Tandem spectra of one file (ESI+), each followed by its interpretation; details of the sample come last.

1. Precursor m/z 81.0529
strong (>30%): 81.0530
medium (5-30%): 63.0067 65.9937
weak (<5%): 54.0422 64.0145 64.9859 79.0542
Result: Unassigned. It comes off at 22.0 min.

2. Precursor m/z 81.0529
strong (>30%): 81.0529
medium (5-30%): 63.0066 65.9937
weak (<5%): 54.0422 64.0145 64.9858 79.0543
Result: No confident match or formula. It comes off at 23.2 min.

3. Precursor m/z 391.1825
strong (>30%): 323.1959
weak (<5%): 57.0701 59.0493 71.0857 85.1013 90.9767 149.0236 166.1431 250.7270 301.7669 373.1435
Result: Not annotated. It comes off at 21.2 min.

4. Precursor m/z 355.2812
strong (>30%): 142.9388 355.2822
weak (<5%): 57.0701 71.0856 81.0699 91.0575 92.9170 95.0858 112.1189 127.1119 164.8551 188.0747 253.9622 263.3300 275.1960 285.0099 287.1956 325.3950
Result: No annotation. It comes off at 22.3 min.

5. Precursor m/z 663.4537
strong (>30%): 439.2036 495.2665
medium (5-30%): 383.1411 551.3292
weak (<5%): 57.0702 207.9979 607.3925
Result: Main product ions: 551.3292 C34H48O4P+, 495.2665 C30H40O4P+, 439.2036 C26H32O4P+. [M+H]+, C42H63O4P, CC(C)(C)c1ccc(OP(=O)(Oc2ccc(C(C)(C)C)cc2C(C)(C)C)Oc2ccc(C(C)(C)C)cc2C(C)(C)C)c(C(C)(C)C)c1, Tris(2,4-di-tert-butylphenyl)phosphate [level 2] Regioisomers cannot be ruled out by MS2. Class: Organic phosphoric acids and derivatives. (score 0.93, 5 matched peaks). It comes off at 23.3 min.

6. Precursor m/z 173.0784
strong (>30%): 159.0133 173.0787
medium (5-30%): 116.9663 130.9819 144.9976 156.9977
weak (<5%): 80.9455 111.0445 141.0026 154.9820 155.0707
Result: No annotation. It comes off at 23.0 min.

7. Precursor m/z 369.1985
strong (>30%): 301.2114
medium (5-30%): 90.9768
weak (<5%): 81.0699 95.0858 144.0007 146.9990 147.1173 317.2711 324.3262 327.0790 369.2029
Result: Unknown. It comes off at 22.3 min.

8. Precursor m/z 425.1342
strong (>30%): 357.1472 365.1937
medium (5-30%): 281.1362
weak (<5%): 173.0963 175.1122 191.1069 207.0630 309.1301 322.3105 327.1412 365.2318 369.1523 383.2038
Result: Not annotated. It comes off at 23.1 min.

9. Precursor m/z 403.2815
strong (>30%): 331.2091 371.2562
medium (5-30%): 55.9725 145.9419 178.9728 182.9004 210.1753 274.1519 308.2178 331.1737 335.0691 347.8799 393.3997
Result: Not annotated. It comes off at 21.2 min.

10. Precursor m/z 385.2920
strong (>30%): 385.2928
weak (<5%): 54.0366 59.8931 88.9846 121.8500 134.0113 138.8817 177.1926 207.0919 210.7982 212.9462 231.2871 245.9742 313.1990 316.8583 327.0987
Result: Unknown. It comes off at 21.6 min.

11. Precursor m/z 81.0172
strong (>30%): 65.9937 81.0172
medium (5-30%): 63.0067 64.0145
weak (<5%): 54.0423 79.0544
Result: No annotation. It comes off at 23.2 min.

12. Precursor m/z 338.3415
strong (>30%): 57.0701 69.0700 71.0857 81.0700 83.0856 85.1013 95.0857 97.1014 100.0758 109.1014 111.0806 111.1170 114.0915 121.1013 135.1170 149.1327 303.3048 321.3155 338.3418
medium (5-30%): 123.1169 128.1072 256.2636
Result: Lipid FA 22:1 amide (C22H43NO, [M+H]+), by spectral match. Class: fatty acid amide. It comes off at 23.3 min.

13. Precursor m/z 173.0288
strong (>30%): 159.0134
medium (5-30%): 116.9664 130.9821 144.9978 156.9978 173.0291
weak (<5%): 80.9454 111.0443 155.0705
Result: No confident match or formula. It comes off at 22.7 min.

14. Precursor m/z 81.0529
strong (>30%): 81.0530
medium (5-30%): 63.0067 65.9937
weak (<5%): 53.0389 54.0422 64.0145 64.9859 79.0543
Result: No annotation. It comes off at 21.8 min.

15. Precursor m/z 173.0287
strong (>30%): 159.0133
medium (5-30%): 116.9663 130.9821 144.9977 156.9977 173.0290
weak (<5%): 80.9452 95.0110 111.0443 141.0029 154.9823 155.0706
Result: Unassigned. It comes off at 23.4 min.

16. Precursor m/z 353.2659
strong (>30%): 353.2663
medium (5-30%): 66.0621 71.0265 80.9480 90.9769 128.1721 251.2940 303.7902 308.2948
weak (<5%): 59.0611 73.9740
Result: Unknown. It comes off at 21.7 min.

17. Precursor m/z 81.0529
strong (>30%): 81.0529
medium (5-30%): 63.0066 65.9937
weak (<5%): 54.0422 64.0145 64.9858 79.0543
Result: Unknown. It comes off at 21.2 min.

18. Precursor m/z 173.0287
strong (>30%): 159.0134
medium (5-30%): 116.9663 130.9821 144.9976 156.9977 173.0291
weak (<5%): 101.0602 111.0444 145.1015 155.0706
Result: No confident match or formula. It comes off at 21.4 min.

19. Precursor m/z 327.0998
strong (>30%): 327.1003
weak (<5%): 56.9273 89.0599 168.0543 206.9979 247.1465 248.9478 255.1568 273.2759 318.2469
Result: Not annotated. It comes off at 23.0 min.

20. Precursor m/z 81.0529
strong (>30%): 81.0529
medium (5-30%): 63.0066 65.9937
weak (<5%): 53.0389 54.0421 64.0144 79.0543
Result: Not annotated. It comes off at 21.6 min.

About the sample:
Instrument: Q Exactive HF
Study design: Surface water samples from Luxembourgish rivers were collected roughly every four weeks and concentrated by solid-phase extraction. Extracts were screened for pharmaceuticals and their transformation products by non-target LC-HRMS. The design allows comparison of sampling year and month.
Method: LC-HRMS Q Exactive HF, positive mode
Extract: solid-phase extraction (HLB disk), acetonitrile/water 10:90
Material: river surface water
Setting: river, Luxembourg monitoring
Project: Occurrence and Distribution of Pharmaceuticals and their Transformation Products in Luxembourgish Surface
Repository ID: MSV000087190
